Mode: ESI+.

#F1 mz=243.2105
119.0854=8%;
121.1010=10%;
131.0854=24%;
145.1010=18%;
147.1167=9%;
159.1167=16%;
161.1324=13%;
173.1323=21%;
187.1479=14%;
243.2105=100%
Ion formula C18H27+; adduct and structure open. RT 7.3 min.
Peak assignments: 119.0854 C9H11+ (loss of C9H16); 131.0854 C10H11+ (loss of C8H16); 145.1010 C11H13+ (loss of C7H14); 147.1167 C11H15+ (loss of C7H12); 159.1167 C12H15+ (loss of C6H12); 161.1324 C12H17+ (loss of C6H10); 173.1323 C13H17+ (loss of C5H10); 187.1479 C14H19+ (loss of C4H8); 243.2105 C18H27+ (precursor)

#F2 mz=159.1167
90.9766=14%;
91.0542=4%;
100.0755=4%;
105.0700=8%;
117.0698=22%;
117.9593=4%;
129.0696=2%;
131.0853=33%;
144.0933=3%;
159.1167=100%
Ion formula C12H15+; adduct and structure open. RT 7.3 min.
Peak assignments: 91.0542 C7H7+ (loss of C5H8); 105.0700 C8H9+ (loss of C4H6); 117.0698 C9H9+ (loss of C3H6); 129.0696 C10H9+ (loss of C2H6); 131.0853 C10H11+ (loss of C2H4); 144.0933 C11H12+•; 159.1167 C12H15+ (precursor)

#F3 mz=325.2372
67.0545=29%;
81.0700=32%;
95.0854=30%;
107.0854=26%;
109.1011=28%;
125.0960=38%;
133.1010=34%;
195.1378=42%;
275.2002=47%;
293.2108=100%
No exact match. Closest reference: FA 18:2;O3 ([M+H-H2O]+ 311.2217), shifted by +14.0157 (+CH2). That gives C19H33O4+. The link is tentative. RT 7.4 min.
Peak assignments: 67.0545 C5H7+; 81.0700 C6H9+; 95.0854 C7H11+; 107.0854 C8H11+; 109.1011 C8H13+; 125.0960 C8H13O+; 133.1010 C10H13+ (loss of C9H20O4); 195.1378 C12H19O2+ (loss of C7H14O2); 275.2002 C18H27O2+ (loss of CH6O2); 293.2108 C18H29O3+ (loss of CH4O)

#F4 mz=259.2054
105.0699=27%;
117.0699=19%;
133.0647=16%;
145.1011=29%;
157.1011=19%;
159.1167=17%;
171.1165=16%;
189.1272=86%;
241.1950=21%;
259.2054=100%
Ion formula C18H27O+; adduct and structure open. RT 7.5 min.
Peak assignments: 105.0699 C8H9+ (loss of C10H18O); 117.0699 C9H9+ (loss of C9H18O); 133.0647 C9H9O+ (loss of C9H18); 145.1011 C11H13+ (loss of C7H14O); 157.1011 C12H13+ (loss of C6H14O); 159.1167 C12H15+ (loss of C6H12O); 171.1165 C13H15+ (loss of C5H12O); 189.1272 C13H17O+ (loss of C5H10); 241.1950 C18H25+ (loss of H2O); 259.2054 C18H27O+ (precursor)

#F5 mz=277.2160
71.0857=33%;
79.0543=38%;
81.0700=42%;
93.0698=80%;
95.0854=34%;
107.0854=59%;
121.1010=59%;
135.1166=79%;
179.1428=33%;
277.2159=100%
Ion formula C18H29O2+; adduct and structure open. May be an in-source fragment. RT 7.5 min.
Peak assignments: 71.0857 C5H11+; 79.0543 C6H7+ (loss of C12H22O2); 81.0700 C6H9+ (loss of C12H20O2); 93.0698 C7H9+ (loss of C11H20O2); 95.0854 C7H11+ (loss of C11H18O2); 107.0854 C8H11+ (loss of C10H18O2); 179.1428 C12H19O+ (loss of C6H10O); 277.2159 C18H29O2+ (precursor)

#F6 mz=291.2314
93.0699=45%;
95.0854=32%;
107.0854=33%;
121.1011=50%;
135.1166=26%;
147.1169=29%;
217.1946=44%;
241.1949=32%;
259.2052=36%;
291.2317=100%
Ion formula C19H31O2+; adduct and structure open. RT 7.5 min.
Peak assignments: 93.0699 C7H9+ (loss of C12H22O2); 95.0854 C7H11+ (loss of C12H20O2); 107.0854 C8H11+ (loss of C11H20O2); 147.1169 C11H15+ (loss of C8H16O2); 217.1946 C16H25+ (loss of C3H6O2); 241.1949 C18H25+ (loss of CH6O2); 259.2052 C18H27O+ (loss of CH4O); 291.2317 C19H31O2+ (precursor)

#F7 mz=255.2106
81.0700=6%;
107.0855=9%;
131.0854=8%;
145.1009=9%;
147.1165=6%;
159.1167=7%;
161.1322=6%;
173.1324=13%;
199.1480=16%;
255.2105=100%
Ion formula C19H27+; adduct and structure open. RT 7.6 min.
Peak assignments: 81.0700 C6H9+ (loss of C13H18); 107.0855 C8H11+ (loss of C11H16); 131.0854 C10H11+ (loss of C9H16); 145.1009 C11H13+ (loss of C8H14); 147.1165 C11H15+ (loss of C8H12); 159.1167 C12H15+ (loss of C7H12); 161.1322 C12H17+ (loss of C7H10); 173.1324 C13H17+ (loss of C6H10); 199.1480 C15H19+ (loss of C4H8); 255.2105 C19H27+ (precursor)

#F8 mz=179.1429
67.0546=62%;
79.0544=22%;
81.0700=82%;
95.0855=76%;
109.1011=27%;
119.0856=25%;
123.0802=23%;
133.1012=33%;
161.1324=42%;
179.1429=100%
Ion formula C12H19O+; adduct and structure open. RT 7.6 min.
Peak assignments: 67.0546 C5H7+ (loss of C7H12O); 79.0544 C6H7+ (loss of C6H12O); 81.0700 C6H9+ (loss of C6H10O); 95.0855 C7H11+ (loss of C5H8O); 109.1011 C8H13+ (loss of C4H6O); 119.0856 C9H11+ (loss of C3H8O); 123.0802 C8H11O+ (loss of C4H8); 133.1012 C10H13+ (loss of C2H6O); 161.1324 C12H17+ (loss of H2O); 179.1429 C12H19O+ (precursor)

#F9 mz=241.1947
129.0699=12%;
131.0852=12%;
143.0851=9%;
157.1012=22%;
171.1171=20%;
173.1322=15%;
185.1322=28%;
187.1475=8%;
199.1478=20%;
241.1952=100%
Ion formula C18H25+; adduct and structure open. RT 7.6 min.
Peak assignments: 129.0699 C10H9+ (loss of C8H16); 131.0852 C10H11+ (loss of C8H14); 143.0851 C11H11+ (loss of C7H14); 157.1012 C12H13+ (loss of C6H12); 171.1171 C13H15+ (loss of C5H10); 173.1322 C13H17+ (loss of C5H8); 185.1322 C14H17+ (loss of C4H8); 187.1475 C14H19+ (loss of C4H6); 199.1478 C15H19+ (loss of C3H6); 241.1952 C18H25+ (precursor)

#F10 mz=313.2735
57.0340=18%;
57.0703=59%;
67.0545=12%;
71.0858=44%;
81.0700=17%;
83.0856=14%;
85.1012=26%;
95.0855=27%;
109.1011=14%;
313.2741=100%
Ion formula C19H37O3+; adduct and structure open. RT 7.7 min.
Peak assignments: 57.0340 C3H5O+; 57.0703 C4H9+; 67.0545 C5H7+; 71.0858 C5H11+; 81.0700 C6H9+; 83.0856 C6H11+; 85.1012 C6H13+; 95.0855 C7H11+; 109.1011 C8H13+; 313.2741 C19H37O3+ (precursor)

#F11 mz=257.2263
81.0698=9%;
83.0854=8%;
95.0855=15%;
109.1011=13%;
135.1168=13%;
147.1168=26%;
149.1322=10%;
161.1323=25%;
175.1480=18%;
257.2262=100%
Ion formula C19H29+; adduct and structure open. Class: Steroids and steroid derivatives. RT 7.7 min.
Peak assignments: 81.0698 C6H9+ (loss of C13H20); 83.0854 C6H11+ (loss of C13H18); 95.0855 C7H11+ (loss of C12H18); 109.1011 C8H13+ (loss of C11H16); 147.1168 C11H15+ (loss of C8H14); 149.1322 C11H17+ (loss of C8H12); 161.1323 C12H17+ (loss of C7H12); 175.1480 C13H19+ (loss of C6H10); 257.2262 C19H29+ (precursor)

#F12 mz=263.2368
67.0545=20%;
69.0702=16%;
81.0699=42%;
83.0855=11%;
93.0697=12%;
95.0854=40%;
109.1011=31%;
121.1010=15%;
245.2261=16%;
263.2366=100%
Ion formula C18H31O+; adduct and structure open. RT 7.8 min.
Peak assignments: 67.0545 C5H7+ (loss of C13H24O); 69.0702 C5H9+ (loss of C13H22O); 81.0699 C6H9+ (loss of C12H22O); 83.0855 C6H11+ (loss of C12H20O); 93.0697 C7H9+ (loss of C11H22O); 95.0854 C7H11+ (loss of C11H20O); 109.1011 C8H13+ (loss of C10H18O); 245.2261 C18H29+ (loss of H2O); 263.2366 C18H31O+ (precursor)

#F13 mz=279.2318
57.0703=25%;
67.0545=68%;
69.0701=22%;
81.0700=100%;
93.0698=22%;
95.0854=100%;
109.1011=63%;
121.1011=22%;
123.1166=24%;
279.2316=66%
Ion formula C18H31O2+; adduct and structure open. RT 7.8 min.
Peak assignments: 57.0703 C4H9+; 67.0545 C5H7+; 69.0701 C5H9+; 81.0700 C6H9+ (loss of C12H22O2); 93.0698 C7H9+ (loss of C11H22O2); 95.0854 C7H11+ (loss of C11H20O2); 109.1011 C8H13+ (loss of C10H18O2); 123.1166 C9H15+ (loss of C9H16O2); 279.2316 C18H31O2+ (precursor)

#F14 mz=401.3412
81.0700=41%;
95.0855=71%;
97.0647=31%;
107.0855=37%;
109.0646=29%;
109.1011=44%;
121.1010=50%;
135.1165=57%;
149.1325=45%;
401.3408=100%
Ion formula C27H45O2+; adduct and structure open. Class: Steroids and steroid derivatives. RT 7.9 min.
Peak assignments: 81.0700 C6H9+; 95.0855 C7H11+; 97.0647 C6H9O+; 107.0855 C8H11+; 109.0646 C7H9O+; 109.1011 C8H13+; 149.1325 C11H17+; 401.3408 C27H45O2+ (precursor)
Structure candidates for C27H46O3 [M+H-H2O]+, most likely first: 3beta-Hydroxy-5beta-cholestan-26-oic acid, CC(CCCC(C)C1CCC2C3CCC4CC(O)CCC4(C)C3CCC12C)C(=O)O 26%; CC(CCCC(C)C1CCC2C3CCC4CCCC(O)C4(C)C3CCC12C)C(=O)O 4%; CCC1CC2C3CCC(C(C)CC(C)C(=O)O)C3(C)CCC2C2(C)CCC(O)CC12 3%; something else 67%

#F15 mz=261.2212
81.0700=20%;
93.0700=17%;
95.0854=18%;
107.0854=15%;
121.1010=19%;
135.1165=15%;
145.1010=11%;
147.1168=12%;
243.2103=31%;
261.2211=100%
Ion formula C18H29O+; adduct and structure open. RT 7.9 min.
Peak assignments: 81.0700 C6H9+ (loss of C12H20O); 93.0700 C7H9+ (loss of C11H20O); 95.0854 C7H11+ (loss of C11H18O); 107.0854 C8H11+ (loss of C10H18O); 145.1010 C11H13+ (loss of C7H16O); 147.1168 C11H15+ (loss of C7H14O); 243.2103 C18H27+ (loss of H2O); 261.2211 C18H29O+ (precursor)

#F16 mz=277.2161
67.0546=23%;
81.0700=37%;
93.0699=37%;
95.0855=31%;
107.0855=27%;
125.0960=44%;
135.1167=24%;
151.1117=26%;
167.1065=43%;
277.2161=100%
Ion formula C18H29O2+; adduct and structure open. RT 7.9 min.
Peak assignments: 67.0546 C5H7+; 81.0700 C6H9+ (loss of C12H20O2); 93.0699 C7H9+ (loss of C11H20O2); 95.0855 C7H11+ (loss of C11H18O2); 107.0855 C8H11+ (loss of C10H18O2); 125.0960 C8H13O+ (loss of C10H16O); 151.1117 C10H15O+ (loss of C8H14O); 167.1065 C10H15O2+ (loss of C8H14); 277.2161 C18H29O2+ (precursor)

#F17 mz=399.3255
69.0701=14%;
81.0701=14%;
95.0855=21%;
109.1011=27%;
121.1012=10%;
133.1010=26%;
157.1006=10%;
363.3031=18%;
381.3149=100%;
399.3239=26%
Ion formula C27H43O2+; adduct and structure open. Class: Steroids and steroid derivatives. RT 8.0 min.
Peak assignments: 69.0701 C5H9+; 81.0701 C6H9+; 95.0855 C7H11+; 109.1011 C8H13+; 133.1010 C10H13+; 157.1006 C12H13+; 381.3149 C27H41O+ (loss of H2O); 399.3239 C27H43O2+ (precursor)
Structure candidates for C27H46O4 [M+H-2H2O]+, most likely first: CC(CCCC(C)(C)O)C1CCC2C3CC(=O)C4(O)CC(O)CCC4(C)C3CCC12C 6%; CC(CCCC(C)(C)O)C1CCC2C3CC(=O)C4C(O)C(O)CCC4(C)C3CCC12C 5%; something else 89%

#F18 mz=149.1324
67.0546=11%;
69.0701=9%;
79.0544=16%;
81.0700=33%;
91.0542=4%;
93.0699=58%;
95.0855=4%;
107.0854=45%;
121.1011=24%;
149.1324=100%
Ion formula C11H17+; adduct and structure open. RT 8.0 min.
Peak assignments: 67.0546 C5H7+ (loss of C6H10); 69.0701 C5H9+ (loss of C6H8); 79.0544 C6H7+ (loss of C5H10); 81.0700 C6H9+ (loss of C5H8); 91.0542 C7H7+ (loss of C4H10); 93.0699 C7H9+ (loss of C4H8); 95.0855 C7H11+ (loss of C4H6); 107.0854 C8H11+ (loss of C3H6); 149.1324 C11H17+ (precursor)

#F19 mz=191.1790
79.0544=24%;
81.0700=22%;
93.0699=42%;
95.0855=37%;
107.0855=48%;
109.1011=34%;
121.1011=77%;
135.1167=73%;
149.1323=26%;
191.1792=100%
Ion formula C14H23+; adduct and structure open. RT 8.0 min.
Peak assignments: 79.0544 C6H7+ (loss of C8H16); 81.0700 C6H9+ (loss of C8H14); 93.0699 C7H9+ (loss of C7H14); 95.0855 C7H11+ (loss of C7H12); 107.0855 C8H11+ (loss of C6H12); 109.1011 C8H13+ (loss of C6H10); 149.1323 C11H17+ (loss of C3H6); 191.1792 C14H23+ (precursor)

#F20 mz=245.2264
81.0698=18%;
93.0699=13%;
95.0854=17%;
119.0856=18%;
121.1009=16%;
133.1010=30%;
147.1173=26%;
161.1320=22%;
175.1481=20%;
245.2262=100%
Ion formula C18H29+; adduct and structure open. RT 8.1 min.
Peak assignments: 81.0698 C6H9+ (loss of C12H20); 93.0699 C7H9+ (loss of C11H20); 95.0854 C7H11+ (loss of C11H18); 119.0856 C9H11+ (loss of C9H18); 133.1010 C10H13+ (loss of C8H16); 147.1173 C11H15+ (loss of C7H14); 161.1320 C12H17+ (loss of C6H12); 175.1481 C13H19+ (loss of C5H10); 245.2262 C18H29+ (precursor)
Structure candidates for C18H30O [M+H-H2O]+, most likely first: octadeca-7,9,12,15-tetraen-6-ol, CCC=CCC=CCC=CC=CC(O)CCCCC 44%; octadeca-3,6,10,12-tetraen-9-ol, CCC=CCC=CCC(O)C=CC=CCCCCC 6%; octadeca-4,6,9,12-tetraen-3-ol, CCCCCC=CCC=CCC=CC=CC(O)CC 4%; something else 46%

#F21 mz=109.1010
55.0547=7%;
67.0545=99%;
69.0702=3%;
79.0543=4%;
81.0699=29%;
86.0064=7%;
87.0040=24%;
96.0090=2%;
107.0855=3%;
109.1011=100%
Ion formula C8H13+; adduct and structure open. RT 8.1 min.
Peak assignments: 55.0547 C4H7+ (loss of C4H6); 67.0545 C5H7+ (loss of C3H6); 79.0543 C6H7+ (loss of C2H6); 81.0699 C6H9+ (loss of C2H4); 109.1011 C8H13+ (precursor)

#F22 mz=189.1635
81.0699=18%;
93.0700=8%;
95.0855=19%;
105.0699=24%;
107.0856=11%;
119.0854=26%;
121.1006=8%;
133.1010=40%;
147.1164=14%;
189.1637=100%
Ion formula C14H21+; adduct and structure open. May be an in-source fragment. RT 8.1 min.
Peak assignments: 81.0699 C6H9+ (loss of C8H12); 93.0700 C7H9+ (loss of C7H12); 95.0855 C7H11+ (loss of C7H10); 105.0699 C8H9+ (loss of C6H12); 107.0856 C8H11+ (loss of C6H10); 119.0854 C9H11+ (loss of C5H10); 133.1010 C10H13+ (loss of C4H8); 147.1164 C11H15+ (loss of C3H6); 189.1637 C14H21+ (precursor)

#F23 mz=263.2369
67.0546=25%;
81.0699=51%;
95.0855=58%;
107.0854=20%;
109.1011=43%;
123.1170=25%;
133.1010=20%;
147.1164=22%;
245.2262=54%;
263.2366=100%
Ion formula C18H31O+; adduct and structure open. Class: Fatty Acyls. RT 8.1 min.
Peak assignments: 67.0546 C5H7+ (loss of C13H24O); 81.0699 C6H9+ (loss of C12H22O); 95.0855 C7H11+ (loss of C11H20O); 107.0854 C8H11+ (loss of C10H20O); 109.1011 C8H13+ (loss of C10H18O); 123.1170 C9H15+ (loss of C9H16O); 133.1010 C10H13+ (loss of C8H18O); 147.1164 C11H15+ (loss of C7H16O); 245.2262 C18H29+ (loss of H2O); 263.2366 C18H31O+ (precursor)

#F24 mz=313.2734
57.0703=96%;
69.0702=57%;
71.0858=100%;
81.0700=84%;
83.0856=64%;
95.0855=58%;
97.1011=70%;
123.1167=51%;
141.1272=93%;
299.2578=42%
Ion formula C19H37O3+; adduct and structure open. RT 8.2 min.
Peak assignments: 57.0703 C4H9+; 69.0702 C5H9+; 71.0858 C5H11+; 81.0700 C6H9+; 83.0856 C6H11+; 95.0855 C7H11+; 97.1011 C7H13+; 123.1167 C9H15+ (loss of C10H22O3); 141.1272 C9H17O+ (loss of C10H20O2); 299.2578 C18H35O3+ (loss of CH2)

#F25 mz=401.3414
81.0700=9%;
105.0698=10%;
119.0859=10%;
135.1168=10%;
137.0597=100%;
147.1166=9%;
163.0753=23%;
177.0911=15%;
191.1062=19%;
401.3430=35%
Ion formula C27H45O2+; adduct and structure open. RT 8.3 min.
Peak assignments: 81.0700 C6H9+; 105.0698 C8H9+; 119.0859 C9H11+; 137.0597 C8H9O2+; 147.1166 C11H15+; 163.0753 C10H11O2+; 177.0911 C11H13O2+; 191.1062 C12H15O2+; 401.3430 C27H45O2+ (precursor)

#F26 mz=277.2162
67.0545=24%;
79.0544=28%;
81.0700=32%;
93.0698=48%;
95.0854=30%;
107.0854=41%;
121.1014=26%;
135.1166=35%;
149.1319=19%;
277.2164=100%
Ion formula C18H29O2+; adduct and structure open. RT 8.3 min.
Peak assignments: 67.0545 C5H7+; 79.0544 C6H7+ (loss of C12H22O2); 81.0700 C6H9+ (loss of C12H20O2); 93.0698 C7H9+ (loss of C11H20O2); 95.0854 C7H11+ (loss of C11H18O2); 107.0854 C8H11+ (loss of C10H18O2); 149.1319 C11H17+ (loss of C7H12O2); 277.2164 C18H29O2+ (precursor)

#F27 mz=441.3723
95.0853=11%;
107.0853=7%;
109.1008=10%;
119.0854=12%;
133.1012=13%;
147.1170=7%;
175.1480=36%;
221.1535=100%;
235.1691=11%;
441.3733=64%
Ion formula C30H49O2+; adduct and structure open. Class: Prenol lipids. RT 8.8 min.
Peak assignments: 95.0853 C7H11+; 107.0853 C8H11+; 109.1008 C8H13+; 119.0854 C9H11+; 133.1012 C10H13+; 147.1170 C11H15+; 175.1480 C13H19+; 221.1535 C14H21O2+; 235.1691 C15H23O2+; 441.3733 C30H49O2+ (precursor)

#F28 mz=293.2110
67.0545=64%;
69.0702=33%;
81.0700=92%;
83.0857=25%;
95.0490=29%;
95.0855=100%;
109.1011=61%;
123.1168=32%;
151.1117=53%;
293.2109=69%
Ion formula C18H29O3+; adduct and structure open. RT 9.0 min.
Peak assignments: 67.0545 C5H7+; 69.0702 C5H9+; 81.0700 C6H9+; 83.0857 C6H11+; 95.0490 C6H7O+ (loss of C12H22O2); 95.0855 C7H11+ (loss of C11H18O3); 109.1011 C8H13+ (loss of C10H16O3); 123.1168 C9H15+ (loss of C9H14O3); 151.1117 C10H15O+ (loss of C8H14O2); 293.2109 C18H29O3+ (precursor)

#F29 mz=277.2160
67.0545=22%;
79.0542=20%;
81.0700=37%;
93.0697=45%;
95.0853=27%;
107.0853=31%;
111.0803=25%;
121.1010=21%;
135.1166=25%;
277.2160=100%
Ion formula C18H29O2+; adduct and structure open. RT 9.4 min.
Peak assignments: 67.0545 C5H7+; 79.0542 C6H7+ (loss of C12H22O2); 81.0700 C6H9+ (loss of C12H20O2); 93.0697 C7H9+ (loss of C11H20O2); 95.0853 C7H11+ (loss of C11H18O2); 107.0853 C8H11+ (loss of C10H18O2); 111.0803 C7H11O+ (loss of C11H18O); 277.2160 C18H29O2+ (precursor)

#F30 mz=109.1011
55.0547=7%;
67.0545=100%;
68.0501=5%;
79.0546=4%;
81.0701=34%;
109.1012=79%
Ion formula C8H13+; adduct and structure open. RT 9.5 min.
Peak assignments: 55.0547 C4H7+ (loss of C4H6); 67.0545 C5H7+ (loss of C3H6); 81.0701 C6H9+ (loss of C2H4); 109.1012 C8H13+ (precursor)

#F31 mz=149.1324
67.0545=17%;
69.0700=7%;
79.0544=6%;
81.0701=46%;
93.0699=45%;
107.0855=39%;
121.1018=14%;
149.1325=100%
Ion formula C11H17+; adduct and structure open. RT 9.7 min.
Peak assignments: 67.0545 C5H7+ (loss of C6H10); 69.0700 C5H9+ (loss of C6H8); 79.0544 C6H7+ (loss of C5H10); 81.0701 C6H9+ (loss of C5H8); 93.0699 C7H9+ (loss of C4H8); 107.0855 C8H11+ (loss of C3H6); 149.1325 C11H17+ (precursor)

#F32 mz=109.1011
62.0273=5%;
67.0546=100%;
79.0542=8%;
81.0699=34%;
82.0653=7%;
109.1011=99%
Ion formula C8H13+; adduct and structure open. RT 10.0 min.
Peak assignments: 67.0546 C5H7+ (loss of C3H6); 79.0542 C6H7+ (loss of C2H6); 81.0699 C6H9+ (loss of C2H4); 109.1011 C8H13+ (precursor)

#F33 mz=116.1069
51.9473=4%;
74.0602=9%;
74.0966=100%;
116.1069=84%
Ion formula C6H14NO+; adduct and structure open. RT 11.0 min.
Peak assignments: 74.0602 C3H8NO+ (loss of C3H6); 74.0966 C4H12N+ (loss of C2H2O); 116.1069 C6H14NO+ (precursor)

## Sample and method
Source given for the study: environmental samples
Instrument: Q Exactive
Study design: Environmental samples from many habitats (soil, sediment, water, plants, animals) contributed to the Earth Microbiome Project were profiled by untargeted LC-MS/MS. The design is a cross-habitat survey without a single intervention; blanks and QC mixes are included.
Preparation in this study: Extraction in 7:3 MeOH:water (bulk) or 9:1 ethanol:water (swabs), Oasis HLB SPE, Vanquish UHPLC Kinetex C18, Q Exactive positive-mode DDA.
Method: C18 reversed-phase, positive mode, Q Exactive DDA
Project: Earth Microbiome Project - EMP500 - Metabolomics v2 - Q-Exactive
